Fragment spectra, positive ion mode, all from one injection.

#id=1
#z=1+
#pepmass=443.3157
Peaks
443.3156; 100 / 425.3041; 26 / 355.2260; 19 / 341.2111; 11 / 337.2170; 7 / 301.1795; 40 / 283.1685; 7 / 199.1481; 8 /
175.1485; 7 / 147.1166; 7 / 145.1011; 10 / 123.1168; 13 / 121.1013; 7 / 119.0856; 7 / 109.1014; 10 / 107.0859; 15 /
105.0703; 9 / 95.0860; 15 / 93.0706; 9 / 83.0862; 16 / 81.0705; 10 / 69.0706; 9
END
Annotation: Ion formula C28H43O4+; adduct and structure open. Collision energy 27.5.
Assigned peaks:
  m/z 69.0706 C5H9+
  m/z 81.0705 C6H9+
  m/z 83.0862 C6H11+
  m/z 93.0706 C7H9+
  m/z 95.0860 C7H11+
  m/z 105.0703 C8H9+
  m/z 107.0859 C8H11+
  m/z 109.1014 C8H13+
  m/z 119.0856 C9H11+
  m/z 121.1013 C9H13+
  m/z 123.1168 C9H15+
  m/z 145.1011 C11H13+
  m/z 147.1166 C11H15+
  m/z 175.1485 C13H19+
  m/z 199.1481 C15H19+
  m/z 283.1685 C19H23O2+
  m/z 301.1795 C19H25O3+
  m/z 341.2111 C22H29O3+
  m/z 355.2260 C23H31O3+ loss of C5H12O
  m/z 425.3041 C28H41O3+ loss of H2O
  m/z 443.3156 precursor

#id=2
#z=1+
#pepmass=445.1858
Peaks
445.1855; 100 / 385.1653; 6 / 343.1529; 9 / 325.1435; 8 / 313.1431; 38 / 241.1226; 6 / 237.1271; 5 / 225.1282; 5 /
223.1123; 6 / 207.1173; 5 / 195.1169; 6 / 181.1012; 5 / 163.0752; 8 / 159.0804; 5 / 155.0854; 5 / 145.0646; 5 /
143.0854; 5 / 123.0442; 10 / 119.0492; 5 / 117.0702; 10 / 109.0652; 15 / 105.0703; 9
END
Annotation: Ion formula C24H29O8+; adduct and structure open. Collision energy 27.5.
Assigned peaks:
  m/z 105.0703 C8H9+
  m/z 109.0652 C7H9O+
  m/z 117.0702 C9H9+
  m/z 119.0492 C8H7O+
  m/z 123.0442 C7H7O2+
  m/z 143.0854 C11H11+
  m/z 145.0646 C10H9O+
  m/z 155.0854 C12H11+
  m/z 159.0804 C11H11O+
  m/z 163.0752 C10H11O2+
  m/z 181.1012 C14H13+
  m/z 195.1169 C15H15+
  m/z 207.1173 C16H15+
  m/z 223.1123 C16H15O+
  m/z 225.1282 C16H17O+
  m/z 237.1271 C17H17O+
  m/z 241.1226 C16H17O2+
  m/z 313.1431 C19H21O4+
  m/z 325.1435 C20H21O4+
  m/z 385.1653 C22H25O6+ loss of C2H4O2
  m/z 445.1855 precursor

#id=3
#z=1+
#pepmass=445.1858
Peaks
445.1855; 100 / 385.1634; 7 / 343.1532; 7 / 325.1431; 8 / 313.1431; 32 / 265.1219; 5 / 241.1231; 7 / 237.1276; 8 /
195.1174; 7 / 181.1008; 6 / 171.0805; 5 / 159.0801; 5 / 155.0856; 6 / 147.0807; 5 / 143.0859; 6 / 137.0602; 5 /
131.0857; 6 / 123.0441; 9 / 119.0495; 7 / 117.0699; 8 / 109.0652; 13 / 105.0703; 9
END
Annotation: Ion formula C24H29O8+; adduct and structure open. Collision energy 27.5.
Assigned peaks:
  m/z 105.0703 C8H9+
  m/z 109.0652 C7H9O+
  m/z 117.0699 C9H9+
  m/z 119.0495 C8H7O+
  m/z 123.0441 C7H7O2+
  m/z 131.0857 C10H11+
  m/z 137.0602 C8H9O2+
  m/z 143.0859 C11H11+
  m/z 147.0807 C10H11O+
  m/z 155.0856 C12H11+
  m/z 159.0801 C11H11O+
  m/z 171.0805 C12H11O+
  m/z 181.1008 C14H13+
  m/z 195.1174 C15H15+
  m/z 237.1276 C17H17O+
  m/z 241.1231 C16H17O2+
  m/z 265.1219 C18H17O2+
  m/z 313.1431 C19H21O4+
  m/z 325.1431 C20H21O4+
  m/z 445.1855 precursor

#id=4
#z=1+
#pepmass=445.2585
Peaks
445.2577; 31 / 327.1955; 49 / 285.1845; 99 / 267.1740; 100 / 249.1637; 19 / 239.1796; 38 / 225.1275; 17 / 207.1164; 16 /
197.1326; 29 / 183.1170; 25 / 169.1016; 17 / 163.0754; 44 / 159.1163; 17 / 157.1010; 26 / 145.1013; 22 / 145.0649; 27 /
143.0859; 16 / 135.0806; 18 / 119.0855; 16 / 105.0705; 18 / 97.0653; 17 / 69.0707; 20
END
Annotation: Ion formula C26H37O6+; adduct and structure open. Collision energy 27.5.
Assigned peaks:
  m/z 69.0707 C5H9+
  m/z 97.0653 C6H9O+
  m/z 105.0705 C8H9+
  m/z 119.0855 C9H11+
  m/z 135.0806 C9H11O+
  m/z 143.0859 C11H11+
  m/z 145.0649 C10H9O+
  m/z 145.1013 C11H13+
  m/z 157.1010 C12H13+
  m/z 159.1163 C12H15+
  m/z 163.0754 C10H11O2+
  m/z 169.1016 C13H13+
  m/z 183.1170 C14H15+
  m/z 197.1326 C15H17+
  m/z 207.1164 C16H15+
  m/z 225.1275 C16H17O+
  m/z 239.1796 C18H23+
  m/z 249.1637 C19H21+
  m/z 267.1740 C19H23O+
  m/z 285.1845 C19H25O2+
  m/z 327.1955 C21H27O3+
  m/z 445.2577 precursor

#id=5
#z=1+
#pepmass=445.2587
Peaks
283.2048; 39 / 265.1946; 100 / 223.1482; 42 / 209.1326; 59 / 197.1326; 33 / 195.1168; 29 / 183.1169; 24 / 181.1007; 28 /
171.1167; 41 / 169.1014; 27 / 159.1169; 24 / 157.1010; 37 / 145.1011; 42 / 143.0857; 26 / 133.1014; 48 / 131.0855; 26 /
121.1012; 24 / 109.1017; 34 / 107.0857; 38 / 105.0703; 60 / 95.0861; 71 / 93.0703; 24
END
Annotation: Ion formula C26H37O6+; adduct and structure open. Collision energy 27.5.
Assigned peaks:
  m/z 93.0703 C7H9+
  m/z 95.0861 C7H11+
  m/z 105.0703 C8H9+
  m/z 107.0857 C8H11+
  m/z 109.1017 C8H13+
  m/z 121.1012 C9H13+
  m/z 131.0855 C10H11+
  m/z 133.1014 C10H13+
  m/z 143.0857 C11H11+
  m/z 145.1011 C11H13+
  m/z 157.1010 C12H13+
  m/z 159.1169 C12H15+
  m/z 169.1014 C13H13+
  m/z 171.1167 C13H15+
  m/z 181.1007 C14H13+
  m/z 183.1169 C14H15+
  m/z 195.1168 C15H15+
  m/z 197.1326 C15H17+
  m/z 209.1326 C16H17+
  m/z 223.1482 C17H19+
  m/z 265.1946 C20H25+

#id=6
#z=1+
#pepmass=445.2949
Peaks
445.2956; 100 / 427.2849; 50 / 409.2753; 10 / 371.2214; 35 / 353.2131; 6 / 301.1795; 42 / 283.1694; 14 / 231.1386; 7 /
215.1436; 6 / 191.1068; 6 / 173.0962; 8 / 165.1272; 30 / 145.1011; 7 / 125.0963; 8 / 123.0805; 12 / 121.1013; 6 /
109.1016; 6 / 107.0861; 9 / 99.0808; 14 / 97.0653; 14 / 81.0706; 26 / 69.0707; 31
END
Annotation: Ion formula C27H41O5+; adduct and structure open. Likely class: Steroids and steroid derivatives. Collision energy 27.5.
Assigned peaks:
  m/z 69.0707 C5H9+
  m/z 81.0706 C6H9+
  m/z 97.0653 C6H9O+
  m/z 99.0808 C6H11O+
  m/z 107.0861 C8H11+
  m/z 109.1016 C8H13+
  m/z 121.1013 C9H13+
  m/z 123.0805 C8H11O+
  m/z 125.0963 C8H13O+
  m/z 145.1011 C11H13+
  m/z 165.1272 C11H17O+
  m/z 173.0962 C12H13O+
  m/z 191.1068 C12H15O2+
  m/z 215.1436 C15H19O+
  m/z 231.1386 C15H19O2+
  m/z 283.1694 C19H23O2+
  m/z 301.1795 C19H25O3+
  m/z 371.2214 C23H31O4+ loss of C4H10O
  m/z 409.2753 C27H37O3+ loss of 2 H2O
  m/z 427.2849 C27H39O4+ loss of H2O
  m/z 445.2956 precursor

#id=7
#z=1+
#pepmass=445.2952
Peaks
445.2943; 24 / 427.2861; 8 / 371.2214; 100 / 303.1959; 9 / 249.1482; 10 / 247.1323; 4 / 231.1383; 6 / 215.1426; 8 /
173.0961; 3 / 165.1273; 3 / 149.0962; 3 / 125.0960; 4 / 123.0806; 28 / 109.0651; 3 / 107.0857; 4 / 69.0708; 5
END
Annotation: Ion formula C27H41O5+; adduct and structure open. Collision energy 27.5.
Assigned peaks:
  m/z 69.0708 C5H9+
  m/z 123.0806 C8H11O+
  m/z 215.1426 C15H19O+
  m/z 231.1383 C15H19O2+
  m/z 247.1323 C15H19O3+
  m/z 249.1482 C15H21O3+
  m/z 303.1959 C19H27O3+
  m/z 371.2214 C23H31O4+ loss of C4H10O
  m/z 445.2943 precursor

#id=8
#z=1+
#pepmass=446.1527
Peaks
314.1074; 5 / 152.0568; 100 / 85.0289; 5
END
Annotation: Likely formula C16H23N5O10 ([M+H]+, ion C16H24N5O10+). Likely class: Purine nucleosides. Collision energy 27.5.
Candidates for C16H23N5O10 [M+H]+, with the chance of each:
  O=c1[nH]c(NC2OC(CO)C(O)C(O)C2O)nc2c1ncn2C1OC(CO)C(O)C1O, p=0.14
  other, p=0.86
Assigned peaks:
  m/z 85.0289 C4H5O2+
  m/z 152.0568 C5H6N5O+

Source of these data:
Species named by the depositors: Taxus wallichiana var. chinensis
Mass spectrometer: Q Exactive
Title: Reference metabolome of Taxus wallichiana var. chinensis, several tissues, redundant spectra removed
